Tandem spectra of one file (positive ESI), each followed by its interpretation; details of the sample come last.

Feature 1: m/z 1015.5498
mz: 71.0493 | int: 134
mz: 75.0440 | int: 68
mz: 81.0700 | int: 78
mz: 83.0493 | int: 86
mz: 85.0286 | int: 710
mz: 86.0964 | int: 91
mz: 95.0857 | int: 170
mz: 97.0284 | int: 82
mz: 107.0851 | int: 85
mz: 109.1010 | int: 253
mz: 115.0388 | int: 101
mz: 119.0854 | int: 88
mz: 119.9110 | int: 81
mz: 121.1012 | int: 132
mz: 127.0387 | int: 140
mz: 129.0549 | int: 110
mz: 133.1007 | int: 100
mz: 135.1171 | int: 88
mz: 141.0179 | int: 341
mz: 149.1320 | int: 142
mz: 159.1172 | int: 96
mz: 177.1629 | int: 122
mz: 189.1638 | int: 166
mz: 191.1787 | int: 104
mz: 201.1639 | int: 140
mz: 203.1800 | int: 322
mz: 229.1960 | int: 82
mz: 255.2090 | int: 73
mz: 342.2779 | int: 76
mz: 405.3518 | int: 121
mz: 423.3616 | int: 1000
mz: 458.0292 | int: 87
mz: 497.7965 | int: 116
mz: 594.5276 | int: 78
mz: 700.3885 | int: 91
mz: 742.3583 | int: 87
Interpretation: Composition C51H83O20+; not identified further. Confidence 0.97. Eluted at 275 s.
Fragment ions: 71.0493 C4H7O+; 75.0440 C3H7O2+; 81.0700 C6H9+; 83.0493 C5H7O+; 85.0286 C4H5O2+; 95.0857 C7H11+; 97.0284 C5H5O2+; 107.0851 C8H11+; 109.1010 C8H13+; 115.0388 C5H7O3+; 119.0854 C9H11+; 121.1012 C9H13+; 127.0387 C6H7O3+; 129.0549 C6H9O3+; 133.1007 C10H13+; 135.1171 C10H15+; 141.0179 C6H5O4+; 149.1320 C11H17+; 159.1172 C12H15+; 177.1629 C13H21+; 189.1638 C14H21+; 191.1787 C14H23+; 201.1639 C15H21+; 203.1800 C15H23+; 229.1960 C17H25+; 405.3518 C30H45+; 423.3616 C30H47O+

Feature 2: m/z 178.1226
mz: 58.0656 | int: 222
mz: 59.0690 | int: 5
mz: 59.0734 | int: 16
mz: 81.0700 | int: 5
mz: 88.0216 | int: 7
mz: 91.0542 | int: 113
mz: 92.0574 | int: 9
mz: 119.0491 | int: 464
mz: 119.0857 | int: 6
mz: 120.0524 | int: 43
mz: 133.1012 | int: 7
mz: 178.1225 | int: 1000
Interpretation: Composition C11H16NO+; not identified further. Confidence 1.00. Eluted at 295 s.
Structure candidates for C11H16NO [M]+, most likely first: 34% (3-formylphenyl)methyl-trimethylazanium, C[N+](C)(C)Cc1cccc(C=O)c1; 27% (2-formylphenyl)methyl-trimethylazanium, C[N+](C)(C)Cc1ccccc1C=O; 16% trimethyl(phenacyl)azanium, C[N+](C)(C)CC(=O)c1ccccc1; 4% (4-formylphenyl)methyl-trimethylazanium, C[N+](C)(C)Cc1ccc(C=O)cc1; 19% none of these
Fragment ions: 58.0656 C3H8N+ (C8H8O lost); 91.0542 C7H7+ (C4H9NO lost); 119.0491 C8H7O+ (C3H9N lost); 178.1225 C11H16NO+ (precursor)

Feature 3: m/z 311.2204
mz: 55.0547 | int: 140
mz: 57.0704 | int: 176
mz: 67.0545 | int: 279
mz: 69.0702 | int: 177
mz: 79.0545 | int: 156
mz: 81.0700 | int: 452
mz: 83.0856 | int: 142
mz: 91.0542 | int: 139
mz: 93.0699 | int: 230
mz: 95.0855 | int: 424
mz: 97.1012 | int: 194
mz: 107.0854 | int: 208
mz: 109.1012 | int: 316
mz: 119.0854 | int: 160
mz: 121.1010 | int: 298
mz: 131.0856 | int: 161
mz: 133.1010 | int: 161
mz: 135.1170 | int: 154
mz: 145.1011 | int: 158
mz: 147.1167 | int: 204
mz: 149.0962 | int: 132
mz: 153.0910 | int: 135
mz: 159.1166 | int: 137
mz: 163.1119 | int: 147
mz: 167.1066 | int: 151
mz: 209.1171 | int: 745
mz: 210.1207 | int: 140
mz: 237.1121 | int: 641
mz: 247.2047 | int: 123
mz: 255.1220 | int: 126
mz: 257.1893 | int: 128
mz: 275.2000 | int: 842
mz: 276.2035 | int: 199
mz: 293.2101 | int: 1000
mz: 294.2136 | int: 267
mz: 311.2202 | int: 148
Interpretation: Composition C18H31O4+; not identified further. Confidence 1.00. Eluted at 272 s.
Fragment ions: 55.0547 C4H7+; 57.0704 C4H9+; 67.0545 C5H7+; 69.0702 C5H9+; 79.0545 C6H7+; 81.0700 C6H9+; 83.0856 C6H11+; 91.0542 C7H7+; 93.0699 C7H9+; 95.0855 C7H11+; 97.1012 C7H13+; 107.0854 C8H11+; 109.1012 C8H13+; 119.0854 C9H11+ (C9H20O4 lost); 121.1010 C9H13+ (C9H18O4 lost); 131.0856 C10H11+ (C8H20O4 lost); 133.1010 C10H13+ (C8H18O4 lost); 135.1170 C10H15+ (C8H16O4 lost); 145.1011 C11H13+ (C7H18O4 lost); 147.1167 C11H15+ (C7H16O4 lost); 149.0962 C10H13O+ (C8H18O3 lost); 153.0910 C9H13O2+ (C9H18O2 lost); 159.1166 C12H15+ (C6H16O4 lost); 163.1119 C11H15O+ (C7H16O3 lost); 167.1066 C10H15O2+ (C8H16O2 lost); 209.1171 C12H17O3+ (C6H14O lost); 247.2047 C17H27O+ (CH2O2 + H2O lost); 257.1893 C18H25O+ (3 H2O lost); 275.2000 C18H27O2+ (2 H2O lost); 293.2101 C18H29O3+ (H2O lost); 311.2202 C18H31O4+ (precursor)

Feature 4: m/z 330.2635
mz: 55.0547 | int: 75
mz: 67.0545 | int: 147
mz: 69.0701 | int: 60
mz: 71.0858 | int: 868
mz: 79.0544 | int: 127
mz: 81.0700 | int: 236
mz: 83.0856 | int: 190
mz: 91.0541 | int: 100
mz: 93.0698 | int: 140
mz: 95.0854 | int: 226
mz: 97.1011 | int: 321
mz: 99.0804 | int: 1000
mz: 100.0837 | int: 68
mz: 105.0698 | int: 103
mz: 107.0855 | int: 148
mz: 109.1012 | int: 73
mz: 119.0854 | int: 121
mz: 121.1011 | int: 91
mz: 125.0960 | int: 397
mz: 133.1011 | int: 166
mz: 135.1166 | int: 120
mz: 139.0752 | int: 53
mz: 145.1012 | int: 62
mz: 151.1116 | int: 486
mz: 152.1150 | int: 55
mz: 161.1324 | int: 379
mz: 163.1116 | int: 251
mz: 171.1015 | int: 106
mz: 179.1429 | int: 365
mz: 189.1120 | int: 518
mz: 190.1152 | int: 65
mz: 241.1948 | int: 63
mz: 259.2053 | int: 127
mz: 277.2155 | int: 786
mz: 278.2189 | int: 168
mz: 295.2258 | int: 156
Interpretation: Likely formula C18H32O4 ([M+NH4]+, ion C18H36NO4+). Confidence 0.97. Eluted at 280 s.
Fragment ions: 55.0547 C4H7+; 67.0545 C5H7+; 69.0701 C5H9+; 71.0858 C5H11+; 79.0544 C6H7+; 81.0700 C6H9+; 83.0856 C6H11+; 91.0541 C7H7+; 93.0698 C7H9+; 95.0854 C7H11+; 97.1011 C7H13+; 99.0804 C6H11O+; 105.0698 C8H9+; 107.0855 C8H11+; 109.1012 C8H13+; 119.0854 C9H11+; 121.1011 C9H13+; 125.0960 C8H13O+; 133.1011 C10H13+ (C8H23NO4 lost); 135.1166 C10H15+ (C8H21NO4 lost); 139.0752 C8H11O2+ (C10H25NO2 lost); 145.1012 C11H13+ (C7H23NO4 lost); 151.1116 C10H15O+ (C8H21NO3 lost); 161.1324 C12H17+ (C6H19NO4 lost); 163.1116 C11H15O+ (C7H21NO3 lost); 171.1015 C9H15O3+ (C9H21NO lost); 179.1429 C12H19O+ (C6H17NO3 lost); 189.1120 C9H17O4+ (C9H19N lost); 241.1948 C18H25+ (H11NO4 lost); 259.2053 C18H27O+ (H9NO3 lost); 277.2155 C18H29O2+ (2 H2O + NH3 lost); 295.2258 C18H31O3+ (H2O + NH3 lost)

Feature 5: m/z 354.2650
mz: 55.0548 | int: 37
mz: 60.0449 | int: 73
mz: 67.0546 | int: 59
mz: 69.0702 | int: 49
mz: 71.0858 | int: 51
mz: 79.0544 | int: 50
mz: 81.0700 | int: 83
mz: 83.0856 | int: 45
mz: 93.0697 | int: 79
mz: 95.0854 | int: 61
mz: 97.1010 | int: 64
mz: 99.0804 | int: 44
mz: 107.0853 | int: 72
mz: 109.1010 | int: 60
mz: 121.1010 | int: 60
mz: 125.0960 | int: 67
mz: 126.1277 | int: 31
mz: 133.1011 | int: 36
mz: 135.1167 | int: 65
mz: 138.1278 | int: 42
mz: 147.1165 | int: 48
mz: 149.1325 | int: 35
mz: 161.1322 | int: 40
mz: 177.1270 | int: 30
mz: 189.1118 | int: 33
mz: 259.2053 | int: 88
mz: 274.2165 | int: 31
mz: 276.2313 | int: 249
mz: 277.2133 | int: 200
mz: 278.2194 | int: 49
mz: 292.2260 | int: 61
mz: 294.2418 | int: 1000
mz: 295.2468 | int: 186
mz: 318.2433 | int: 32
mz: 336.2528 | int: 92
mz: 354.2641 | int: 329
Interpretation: Composition C20H36NO4+; not identified further. Confidence 1.00. Eluted at 285 s.
Fragment ions: 60.0449 C2H6NO+; 67.0546 C5H7+; 69.0702 C5H9+; 71.0858 C5H11+; 79.0544 C6H7+; 81.0700 C6H9+; 83.0856 C6H11+; 93.0697 C7H9+; 95.0854 C7H11+; 97.1010 C7H13+; 99.0804 C6H11O+; 107.0853 C8H11+; 109.1010 C8H13+; 121.1010 C9H13+; 125.0960 C8H13O+; 135.1167 C10H15+; 138.1278 C9H16N+; 147.1165 C11H15+; 259.2053 C18H27O+ (C2H9NO3 lost); 276.2313 C18H30NO+ (C2H6O3 lost); 292.2260 C18H30NO2+ (C2H6O2 lost); 294.2418 C18H32NO2+ (C2H4O2 lost); 336.2528 C20H34NO3+ (H2O lost); 354.2641 C20H36NO4+ (precursor)

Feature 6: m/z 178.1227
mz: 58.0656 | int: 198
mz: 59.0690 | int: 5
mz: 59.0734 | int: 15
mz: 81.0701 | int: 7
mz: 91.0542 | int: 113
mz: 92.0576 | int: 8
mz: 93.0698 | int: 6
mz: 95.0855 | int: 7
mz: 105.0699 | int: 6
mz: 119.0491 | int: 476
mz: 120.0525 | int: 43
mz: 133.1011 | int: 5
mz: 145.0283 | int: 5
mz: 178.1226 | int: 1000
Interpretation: Composition C11H16NO+; not identified further. Confidence 1.00. Eluted at 284 s.
Structure candidates for C11H16NO [M]+, most likely first: 34% (3-formylphenyl)methyl-trimethylazanium, C[N+](C)(C)Cc1cccc(C=O)c1; 27% (2-formylphenyl)methyl-trimethylazanium, C[N+](C)(C)Cc1ccccc1C=O; 16% trimethyl(phenacyl)azanium, C[N+](C)(C)CC(=O)c1ccccc1; 4% (4-formylphenyl)methyl-trimethylazanium, C[N+](C)(C)Cc1ccc(C=O)cc1; 19% none of these
Fragment ions: 58.0656 C3H8N+ (C8H8O lost); 91.0542 C7H7+ (C4H9NO lost); 119.0491 C8H7O+ (C3H9N lost); 178.1226 C11H16NO+ (precursor)

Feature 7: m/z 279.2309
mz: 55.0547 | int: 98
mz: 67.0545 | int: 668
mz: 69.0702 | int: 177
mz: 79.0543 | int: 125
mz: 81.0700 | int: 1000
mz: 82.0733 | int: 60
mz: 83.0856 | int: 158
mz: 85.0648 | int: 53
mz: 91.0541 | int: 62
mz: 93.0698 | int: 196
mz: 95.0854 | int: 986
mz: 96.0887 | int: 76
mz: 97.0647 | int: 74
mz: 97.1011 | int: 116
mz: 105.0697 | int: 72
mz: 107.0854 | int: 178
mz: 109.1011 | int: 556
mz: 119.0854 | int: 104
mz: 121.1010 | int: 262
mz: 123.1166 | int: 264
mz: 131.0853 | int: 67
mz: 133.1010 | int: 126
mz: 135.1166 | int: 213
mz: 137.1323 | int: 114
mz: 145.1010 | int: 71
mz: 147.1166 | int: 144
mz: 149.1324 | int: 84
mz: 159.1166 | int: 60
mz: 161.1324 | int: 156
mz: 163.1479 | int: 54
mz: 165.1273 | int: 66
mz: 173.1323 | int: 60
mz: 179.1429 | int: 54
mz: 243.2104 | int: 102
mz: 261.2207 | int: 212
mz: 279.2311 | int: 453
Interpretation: Composition C18H31O2+; not identified further. Class: Fatty Acyls. Confidence 1.00. Eluted at 278 s.
Fragment ions: 55.0547 C4H7+; 67.0545 C5H7+; 69.0702 C5H9+; 79.0543 C6H7+; 81.0700 C6H9+ (C12H22O2 lost); 83.0856 C6H11+ (C12H20O2 lost); 85.0648 C5H9O+ (C13H22O lost); 91.0541 C7H7+ (C11H24O2 lost); 93.0698 C7H9+ (C11H22O2 lost); 95.0854 C7H11+ (C11H20O2 lost); 97.0647 C6H9O+ (C12H22O lost); 97.1011 C7H13+ (C11H18O2 lost); 105.0697 C8H9+ (C10H22O2 lost); 107.0854 C8H11+ (C10H20O2 lost); 109.1011 C8H13+ (C10H18O2 lost); 119.0854 C9H11+ (C9H20O2 lost); 121.1010 C9H13+ (C9H18O2 lost); 123.1166 C9H15+ (C9H16O2 lost); 131.0853 C10H11+ (C8H20O2 lost); 133.1010 C10H13+ (C8H18O2 lost); 135.1166 C10H15+ (C8H16O2 lost); 137.1323 C10H17+ (C8H14O2 lost); 145.1010 C11H13+ (C7H18O2 lost); 147.1166 C11H15+ (C7H16O2 lost); 149.1324 C11H17+ (C7H14O2 lost); 161.1324 C12H17+ (C6H14O2 lost); 163.1479 C12H19+ (C6H12O2 lost); 165.1273 C11H17O+ (C7H14O lost); 179.1429 C12H19O+ (C6H12O lost); 243.2104 C18H27+ (2 H2O lost); 261.2207 C18H29O+ (H2O lost); 279.2311 C18H31O2+ (precursor)

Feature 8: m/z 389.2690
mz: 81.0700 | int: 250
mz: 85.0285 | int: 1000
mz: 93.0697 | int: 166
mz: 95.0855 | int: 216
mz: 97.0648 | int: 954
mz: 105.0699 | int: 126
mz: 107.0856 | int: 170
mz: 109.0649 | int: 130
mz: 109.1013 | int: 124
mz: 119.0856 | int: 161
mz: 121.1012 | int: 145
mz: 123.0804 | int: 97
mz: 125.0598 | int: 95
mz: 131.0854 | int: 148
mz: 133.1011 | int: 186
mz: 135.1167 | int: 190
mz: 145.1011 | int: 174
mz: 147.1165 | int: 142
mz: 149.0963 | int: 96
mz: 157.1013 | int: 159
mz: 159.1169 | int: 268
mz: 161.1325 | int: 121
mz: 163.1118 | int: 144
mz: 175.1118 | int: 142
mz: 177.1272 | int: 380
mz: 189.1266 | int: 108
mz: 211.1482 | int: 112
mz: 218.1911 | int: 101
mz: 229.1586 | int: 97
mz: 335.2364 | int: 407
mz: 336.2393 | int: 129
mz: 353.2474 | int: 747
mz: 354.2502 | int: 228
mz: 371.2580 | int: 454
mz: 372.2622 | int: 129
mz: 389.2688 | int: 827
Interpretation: Composition C24H37O4+; not identified further. Confidence 1.00. Eluted at 273 s.
Fragment ions: 81.0700 C6H9+; 85.0285 C4H5O2+; 93.0697 C7H9+; 95.0855 C7H11+; 97.0648 C6H9O+; 105.0699 C8H9+; 107.0856 C8H11+; 109.0649 C7H9O+; 109.1013 C8H13+; 119.0856 C9H11+; 121.1012 C9H13+; 123.0804 C8H11O+; 125.0598 C7H9O2+; 131.0854 C10H11+; 133.1011 C10H13+; 135.1167 C10H15+; 145.1011 C11H13+; 147.1165 C11H15+; 149.0963 C10H13O+; 157.1013 C12H13+; 159.1169 C12H15+; 161.1325 C12H17+; 163.1118 C11H15O+; 175.1118 C12H15O+; 177.1272 C12H17O+; 189.1266 C13H17O+; 211.1482 C16H19+ (C8H18O4 lost); 229.1586 C16H21O+ (C8H16O3 lost); 335.2364 C24H31O+ (3 H2O lost); 353.2474 C24H33O2+ (2 H2O lost); 371.2580 C24H35O3+ (H2O lost); 389.2688 C24H37O4+ (precursor)

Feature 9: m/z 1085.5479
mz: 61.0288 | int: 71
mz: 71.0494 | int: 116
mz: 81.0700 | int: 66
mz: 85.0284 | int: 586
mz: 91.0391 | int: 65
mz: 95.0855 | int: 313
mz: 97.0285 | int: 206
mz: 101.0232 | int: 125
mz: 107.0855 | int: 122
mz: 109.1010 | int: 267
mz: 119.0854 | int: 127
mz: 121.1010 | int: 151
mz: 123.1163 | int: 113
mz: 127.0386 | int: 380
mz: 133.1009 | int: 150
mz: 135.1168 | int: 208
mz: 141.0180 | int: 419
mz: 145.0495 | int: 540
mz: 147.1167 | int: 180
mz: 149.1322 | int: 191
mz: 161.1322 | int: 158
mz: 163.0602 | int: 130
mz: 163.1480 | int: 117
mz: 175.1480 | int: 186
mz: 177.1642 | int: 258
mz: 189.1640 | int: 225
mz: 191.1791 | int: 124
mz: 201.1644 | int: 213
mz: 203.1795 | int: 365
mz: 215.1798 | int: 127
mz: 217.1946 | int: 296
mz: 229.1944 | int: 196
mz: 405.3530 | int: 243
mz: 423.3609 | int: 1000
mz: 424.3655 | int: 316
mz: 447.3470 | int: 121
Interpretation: Composition C54H85O22+; not identified further. Confidence 0.99. Eluted at 283 s.
Fragment ions: 61.0288 C2H5O2+; 71.0494 C4H7O+; 81.0700 C6H9+; 85.0284 C4H5O2+; 91.0391 C3H7O3+; 95.0855 C7H11+; 97.0285 C5H5O2+; 101.0232 C4H5O3+; 107.0855 C8H11+; 109.1010 C8H13+; 119.0854 C9H11+; 121.1010 C9H13+; 123.1163 C9H15+; 127.0386 C6H7O3+; 133.1009 C10H13+; 135.1168 C10H15+; 141.0180 C6H5O4+; 145.0495 C6H9O4+; 147.1167 C11H15+; 149.1322 C11H17+; 161.1322 C12H17+; 163.0602 C6H11O5+; 163.1480 C12H19+; 175.1480 C13H19+; 177.1642 C13H21+; 189.1640 C14H21+; 191.1791 C14H23+; 201.1644 C15H21+; 203.1795 C15H23+; 215.1798 C16H23+; 217.1946 C16H25+; 229.1944 C17H25+; 405.3530 C30H45+; 423.3609 C30H47O+; 447.3470 C28H47O4+

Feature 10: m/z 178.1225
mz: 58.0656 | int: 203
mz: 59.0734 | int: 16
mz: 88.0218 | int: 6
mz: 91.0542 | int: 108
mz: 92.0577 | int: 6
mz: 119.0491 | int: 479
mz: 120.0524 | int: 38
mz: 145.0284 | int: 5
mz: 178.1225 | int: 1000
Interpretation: Composition C11H16NO+; not identified further. Confidence 1.00. Eluted at 273 s.
Structure candidates for C11H16NO [M]+, most likely first: 34% (3-formylphenyl)methyl-trimethylazanium, C[N+](C)(C)Cc1cccc(C=O)c1; 27% (2-formylphenyl)methyl-trimethylazanium, C[N+](C)(C)Cc1ccccc1C=O; 16% trimethyl(phenacyl)azanium, C[N+](C)(C)CC(=O)c1ccccc1; 4% (4-formylphenyl)methyl-trimethylazanium, C[N+](C)(C)Cc1ccc(C=O)cc1; 19% none of these
Fragment ions: 58.0656 C3H8N+ (C8H8O lost); 91.0542 C7H7+ (C4H9NO lost); 119.0491 C8H7O+ (C3H9N lost); 178.1225 C11H16NO+ (precursor)

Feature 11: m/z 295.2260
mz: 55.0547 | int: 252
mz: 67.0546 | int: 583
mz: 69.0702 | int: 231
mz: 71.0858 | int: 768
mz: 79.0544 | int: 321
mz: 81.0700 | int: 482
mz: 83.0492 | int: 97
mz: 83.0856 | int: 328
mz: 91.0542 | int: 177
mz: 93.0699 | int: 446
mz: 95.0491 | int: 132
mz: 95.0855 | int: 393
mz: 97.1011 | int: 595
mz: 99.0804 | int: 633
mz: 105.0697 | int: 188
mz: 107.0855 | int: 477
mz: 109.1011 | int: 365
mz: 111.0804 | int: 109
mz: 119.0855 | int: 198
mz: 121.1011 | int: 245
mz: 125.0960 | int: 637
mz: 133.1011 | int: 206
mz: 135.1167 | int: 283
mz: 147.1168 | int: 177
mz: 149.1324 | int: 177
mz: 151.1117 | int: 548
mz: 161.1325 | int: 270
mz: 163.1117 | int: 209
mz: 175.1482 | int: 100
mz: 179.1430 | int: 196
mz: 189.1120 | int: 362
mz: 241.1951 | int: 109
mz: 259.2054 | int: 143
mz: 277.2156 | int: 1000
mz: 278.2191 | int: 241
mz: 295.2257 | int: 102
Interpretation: Composition C18H31O3+; not identified further. Class: Fatty Acyls. Confidence 1.00. Eluted at 282 s.
Fragment ions: 55.0547 C4H7+; 67.0546 C5H7+; 69.0702 C5H9+; 71.0858 C5H11+; 79.0544 C6H7+; 81.0700 C6H9+; 83.0492 C5H7O+; 83.0856 C6H11+; 91.0542 C7H7+; 93.0699 C7H9+; 95.0491 C6H7O+; 95.0855 C7H11+; 97.1011 C7H13+ (C11H18O3 lost); 99.0804 C6H11O+ (C12H20O2 lost); 105.0697 C8H9+ (C10H22O3 lost); 107.0855 C8H11+ (C10H20O3 lost); 109.1011 C8H13+ (C10H18O3 lost); 111.0804 C7H11O+ (C11H20O2 lost); 119.0855 C9H11+ (C9H20O3 lost); 121.1011 C9H13+ (C9H18O3 lost); 125.0960 C8H13O+ (C10H18O2 lost); 133.1011 C10H13+ (C8H18O3 lost); 135.1167 C10H15+ (C8H16O3 lost); 147.1168 C11H15+ (C7H16O3 lost); 149.1324 C11H17+ (C7H14O3 lost); 151.1117 C10H15O+ (C8H16O2 lost); 161.1325 C12H17+ (C6H14O3 lost); 163.1117 C11H15O+ (C7H16O2 lost); 175.1482 C13H19+ (C5H12O3 lost); 179.1430 C12H19O+ (C6H12O2 lost); 241.1951 C18H25+ (3 H2O lost); 259.2054 C18H27O+ (2 H2O lost); 277.2156 C18H29O2+ (H2O lost); 295.2257 C18H31O3+ (precursor)

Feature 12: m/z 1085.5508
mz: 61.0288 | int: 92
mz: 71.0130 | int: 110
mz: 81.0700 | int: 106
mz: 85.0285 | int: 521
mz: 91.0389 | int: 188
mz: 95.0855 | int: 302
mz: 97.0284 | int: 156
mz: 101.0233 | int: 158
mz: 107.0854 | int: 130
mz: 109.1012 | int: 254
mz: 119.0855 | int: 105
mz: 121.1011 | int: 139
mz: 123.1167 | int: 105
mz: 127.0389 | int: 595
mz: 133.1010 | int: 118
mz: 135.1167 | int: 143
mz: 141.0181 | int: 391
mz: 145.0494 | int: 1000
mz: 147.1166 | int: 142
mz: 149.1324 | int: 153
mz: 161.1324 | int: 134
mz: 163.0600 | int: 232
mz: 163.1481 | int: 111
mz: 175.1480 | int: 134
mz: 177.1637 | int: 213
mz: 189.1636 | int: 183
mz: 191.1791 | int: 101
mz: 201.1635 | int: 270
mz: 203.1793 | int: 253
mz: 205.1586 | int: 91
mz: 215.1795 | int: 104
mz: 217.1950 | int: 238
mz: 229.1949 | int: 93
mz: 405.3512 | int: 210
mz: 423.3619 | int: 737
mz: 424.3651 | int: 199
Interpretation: Composition C54H85O22+; not identified further. Confidence 0.98. Eluted at 272 s.
Fragment ions: 61.0288 C2H5O2+; 71.0130 C3H3O2+; 81.0700 C6H9+; 85.0285 C4H5O2+; 91.0389 C3H7O3+; 95.0855 C7H11+; 97.0284 C5H5O2+; 101.0233 C4H5O3+; 107.0854 C8H11+; 109.1012 C8H13+; 119.0855 C9H11+; 121.1011 C9H13+; 123.1167 C9H15+; 127.0389 C6H7O3+; 133.1010 C10H13+; 135.1167 C10H15+; 141.0181 C6H5O4+; 145.0494 C6H9O4+; 147.1166 C11H15+; 149.1324 C11H17+; 161.1324 C12H17+; 163.0600 C6H11O5+; 163.1481 C12H19+; 175.1480 C13H19+; 177.1637 C13H21+; 189.1636 C14H21+; 191.1791 C14H23+; 201.1635 C15H21+; 203.1793 C15H23+; 205.1586 C14H21O+; 215.1795 C16H23+; 217.1950 C16H25+; 229.1949 C17H25+; 405.3512 C30H45+; 423.3619 C30H47O+

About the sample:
Sample origin: Mus musculus
Mass spectrometer: Q Exactive
Study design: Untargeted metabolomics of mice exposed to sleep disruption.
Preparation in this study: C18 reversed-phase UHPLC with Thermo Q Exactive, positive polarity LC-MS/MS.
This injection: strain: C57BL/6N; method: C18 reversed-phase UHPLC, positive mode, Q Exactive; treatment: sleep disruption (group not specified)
Dataset: ONR MouseStudy
Keywords: Sleep disruption
Accession: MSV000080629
